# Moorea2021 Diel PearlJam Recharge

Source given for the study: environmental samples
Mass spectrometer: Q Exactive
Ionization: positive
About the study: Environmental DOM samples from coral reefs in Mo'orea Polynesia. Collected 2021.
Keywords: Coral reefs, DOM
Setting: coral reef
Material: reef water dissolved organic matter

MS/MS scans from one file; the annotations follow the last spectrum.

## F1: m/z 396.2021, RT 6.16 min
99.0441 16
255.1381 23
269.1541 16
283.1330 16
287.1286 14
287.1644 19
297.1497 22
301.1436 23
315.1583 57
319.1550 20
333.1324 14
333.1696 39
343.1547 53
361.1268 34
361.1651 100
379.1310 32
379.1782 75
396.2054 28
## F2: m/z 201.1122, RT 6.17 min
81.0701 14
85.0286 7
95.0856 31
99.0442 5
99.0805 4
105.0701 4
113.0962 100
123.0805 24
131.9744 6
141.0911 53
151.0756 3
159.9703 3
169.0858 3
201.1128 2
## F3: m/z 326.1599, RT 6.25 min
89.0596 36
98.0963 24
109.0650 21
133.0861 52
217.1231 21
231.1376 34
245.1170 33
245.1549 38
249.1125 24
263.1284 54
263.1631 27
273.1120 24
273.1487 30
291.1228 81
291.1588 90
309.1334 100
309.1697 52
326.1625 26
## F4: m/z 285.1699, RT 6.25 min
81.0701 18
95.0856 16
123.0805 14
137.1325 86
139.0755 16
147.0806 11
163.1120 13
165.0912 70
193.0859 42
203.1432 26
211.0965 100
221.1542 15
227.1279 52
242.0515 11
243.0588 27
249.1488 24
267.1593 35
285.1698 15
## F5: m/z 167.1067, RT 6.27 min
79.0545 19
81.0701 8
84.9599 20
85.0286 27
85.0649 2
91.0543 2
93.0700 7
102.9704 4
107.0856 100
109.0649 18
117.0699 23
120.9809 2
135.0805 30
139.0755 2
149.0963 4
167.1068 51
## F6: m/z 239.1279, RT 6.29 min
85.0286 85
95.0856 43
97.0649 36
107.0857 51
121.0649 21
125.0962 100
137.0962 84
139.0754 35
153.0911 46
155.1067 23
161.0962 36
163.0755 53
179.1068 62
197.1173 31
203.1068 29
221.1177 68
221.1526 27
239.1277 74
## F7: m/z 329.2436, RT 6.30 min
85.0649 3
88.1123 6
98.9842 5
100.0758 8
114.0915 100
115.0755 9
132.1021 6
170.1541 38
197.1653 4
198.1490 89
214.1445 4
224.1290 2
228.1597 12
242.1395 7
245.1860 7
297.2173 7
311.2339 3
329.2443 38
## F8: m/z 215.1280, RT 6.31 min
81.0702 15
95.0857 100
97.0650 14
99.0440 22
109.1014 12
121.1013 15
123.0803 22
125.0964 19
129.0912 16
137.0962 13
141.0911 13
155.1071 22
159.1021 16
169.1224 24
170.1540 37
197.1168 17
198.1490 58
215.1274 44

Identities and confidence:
F1 (396.2021): Ion C20H30NO7+, likely [M+NH4]+ of C20H26O7; structure open.
Peaks:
99.0441 = C5H7O2+
255.1381 = C17H19O2+
269.1541 = C18H21O2+
283.1330 = C18H19O3+
287.1286 = C17H19O4+
287.1644 = C18H23O3+
297.1497 = C19H21O3+ (CH9NO4 lost)
301.1436 = C18H21O4+ (C2H9NO3 lost)
319.1550 = C18H23O5+ (C2H7NO2 lost)
333.1696 = C19H25O5+ (CH5NO2 lost)
343.1547 = C20H23O5+ (2 H2O + NH3 lost)
361.1651 = C20H25O6+ (H2O + NH3 lost)
396.2054 = C20H30NO7+ precursor
F2 (201.1122): Ion formula C10H17O4+; adduct and structure open.
Peaks:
81.0701 = C6H9+
85.0286 = C4H5O2+
95.0856 = C7H11+
99.0442 = C5H7O2+
99.0805 = C6H11O+
105.0701 = C8H9+ (C2H8O4 lost)
113.0962 = C7H13O+ (C3H4O3 lost)
123.0805 = C8H11O+ (C2H6O3 lost)
141.0911 = C8H13O2+ (C2H4O2 lost)
201.1128 = C10H17O4+ precursor
F3 (326.1599): Ion formula C16H24NO6+; adduct and structure open. Estimated probability 0.99.
Peaks:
89.0596 = C4H9O2+
109.0650 = C7H9O+
133.0861 = C6H13O3+
217.1231 = C14H17O2+
231.1376 = C15H19O2+ (CH5NO4 lost)
245.1170 = C15H17O3+ (CH7NO3 lost)
249.1125 = C14H17O4+ (C2H7NO2 lost)
263.1284 = C15H19O4+ (CH5NO2 lost)
273.1120 = C16H17O4+ (2 H2O + NH3 lost)
291.1228 = C16H19O5+ (H2O + NH3 lost)
309.1334 = C16H21O6+ (NH3 lost)
326.1625 = C16H24NO6+ precursor
F4 (285.1699): Ion formula C15H25O5+; adduct and structure open. Estimated probability 1.00.
Peaks:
81.0701 = C6H9+
95.0856 = C7H11+
123.0805 = C8H11O+
137.1325 = C10H17+
139.0755 = C8H11O2+
147.0806 = C10H11O+
163.1120 = C11H15O+
165.0912 = C10H13O2+
203.1432 = C14H19O+ (CH6O4 lost)
211.0965 = C11H15O4+ (C4H10O lost)
221.1542 = C14H21O2+ (CH2O2 + H2O lost)
227.1279 = C12H19O4+ (C3H6O lost)
249.1488 = C15H21O3+ (2 H2O lost)
267.1593 = C15H23O4+ (H2O lost)
285.1698 = C15H25O5+ precursor
F5 (167.1067): Ion formula C10H15O2+; adduct and structure open. Estimated probability 1.00.
Peaks:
79.0545 = C6H7+ (C4H8O2 lost)
81.0701 = C6H9+ (C4H6O2 lost)
85.0286 = C4H5O2+ (C6H10 lost)
93.0700 = C7H9+ (C3H6O2 lost)
107.0856 = C8H11+ (C2H4O2 lost)
109.0649 = C7H9O+ (C3H6O lost)
117.0699 = C9H9+ (CH6O2 lost)
135.0805 = C9H11O+ (CH4O lost)
149.0963 = C10H13O+ (H2O lost)
167.1068 = C10H15O2+ precursor
F6 (239.1279): Ion C13H19O4+, likely [M+H]+ of C13H18O4; structure open. Estimated probability 0.96.
Peaks:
85.0286 = C4H5O2+
95.0856 = C7H11+
97.0649 = C6H9O+
107.0857 = C8H11+
121.0649 = C8H9O+
125.0962 = C8H13O+
137.0962 = C9H13O+
139.0754 = C8H11O2+
153.0911 = C9H13O2+ (C4H6O2 lost)
155.1067 = C9H15O2+ (C4H4O2 lost)
161.0962 = C11H13O+ (C2H6O3 lost)
163.0755 = C10H11O2+ (C3H8O2 lost)
179.1068 = C11H15O2+ (C2H4O2 lost)
197.1173 = C11H17O3+ (C2H2O lost)
203.1068 = C13H15O2+ (2 H2O lost)
221.1177 = C13H17O3+ (H2O lost)
239.1277 = C13H19O4+ precursor
F7 (329.2436): Ion C17H33N2O4+, likely [M+H]+ of C17H32N2O4; structure open. Class: Fatty Acyls. Estimated probability 0.98.
Chance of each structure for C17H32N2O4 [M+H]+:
CCCCCNC(=O)CCCCC(=O)NCCCCCC(=O)O (in silico) 21%
other 79%
Peaks:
88.1123 = C5H14N+
100.0758 = C5H10NO+
114.0915 = C6H12NO+
115.0755 = C6H11O2+
132.1021 = C6H14NO2+
170.1541 = C10H20NO+
198.1490 = C11H20NO2+
228.1597 = C12H22NO3+
242.1395 = C12H20NO4+ (C5H13N lost)
245.1860 = C12H25N2O3+ (C5H8O lost)
297.2173 = C16H29N2O3+ (CH4O lost)
329.2443 = C17H33N2O4+ precursor
F8 (215.1280): Ion formula C11H19O4+; adduct and structure open.
Peaks:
81.0702 = C6H9+
95.0857 = C7H11+
97.0650 = C6H9O+
99.0440 = C5H7O2+
109.1014 = C8H13+
121.1013 = C9H13+ (C2H6O4 lost)
123.0803 = C8H11O+ (C3H8O3 lost)
125.0964 = C8H13O+ (C3H6O3 lost)
129.0912 = C7H13O2+ (C4H6O2 lost)
137.0962 = C9H13O+ (C2H6O3 lost)
141.0911 = C8H13O2+ (C3H6O2 lost)
155.1071 = C9H15O2+ (C2H4O2 lost)
159.1021 = C8H15O3+ (C3H4O lost)
169.1224 = C10H17O2+ (CH2O2 lost)
197.1168 = C11H17O3+ (H2O lost)
215.1274 = C11H19O4+ precursor
